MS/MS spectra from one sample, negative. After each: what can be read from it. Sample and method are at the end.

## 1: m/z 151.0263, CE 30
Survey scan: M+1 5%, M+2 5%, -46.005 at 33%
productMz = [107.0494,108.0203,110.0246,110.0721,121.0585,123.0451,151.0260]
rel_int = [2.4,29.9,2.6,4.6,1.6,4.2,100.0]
assignment = ["","C4H2N3O- (loss of HNCO)","","","","","C5H3N4O2- precursor"]
Result: Ion formula C5H3N4O2-; adduct and structure open. Confidence 0.99. tR 56 s.

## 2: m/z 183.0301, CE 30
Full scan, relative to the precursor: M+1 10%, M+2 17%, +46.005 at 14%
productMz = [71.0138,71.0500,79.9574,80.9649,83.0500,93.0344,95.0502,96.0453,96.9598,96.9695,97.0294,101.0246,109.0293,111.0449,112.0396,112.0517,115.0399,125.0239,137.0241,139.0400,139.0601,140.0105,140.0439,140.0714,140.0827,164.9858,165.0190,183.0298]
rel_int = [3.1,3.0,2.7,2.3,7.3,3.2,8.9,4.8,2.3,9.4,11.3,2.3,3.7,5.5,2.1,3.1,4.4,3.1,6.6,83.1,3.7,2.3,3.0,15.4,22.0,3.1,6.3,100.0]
assignment = ["","","","","C5H7O- (loss of C3O4)","","C6H7O- (loss of C2O4)","","","","C5H5O2- (loss of C3H2O3)","","C6H5O2- (loss of C2H2O3)","C6H7O2- (loss of C2O3)","","","","","C7H5O3- (loss of CH2O2)","C7H7O3- (loss of CO2)","","","","","","","C8H5O4- (loss of H2O)","C8H7O5- precursor"]
Result: Ion formula C8H7O5-; adduct and structure open. Confidence 0.99. tR 56 s.

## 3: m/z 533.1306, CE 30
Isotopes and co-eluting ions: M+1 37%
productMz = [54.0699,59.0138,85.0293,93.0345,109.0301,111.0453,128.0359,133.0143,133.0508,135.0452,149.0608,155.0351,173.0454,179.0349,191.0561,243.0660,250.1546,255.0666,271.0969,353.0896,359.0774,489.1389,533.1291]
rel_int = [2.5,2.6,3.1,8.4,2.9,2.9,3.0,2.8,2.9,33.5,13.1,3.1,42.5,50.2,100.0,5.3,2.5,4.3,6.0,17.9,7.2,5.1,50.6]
assignment = ["","","","C6H5O-","","","","","","C8H7O2-","C9H9O2-","","C7H9O5-","C9H7O4-","C7H11O6-","C14H11O4-","","C15H11O4-","C16H15O4-","","C18H15O8-","C24H25O11- (loss of CO2)","C25H25O13- precursor"]
Result: Likely formula C25H26O13 ([M-H]-, ion C25H25O13-). Likely class: Organooxygen compounds. Confidence 0.95. tR 57 s.

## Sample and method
MS platform: Thermo Scientific Q Exactive Plus
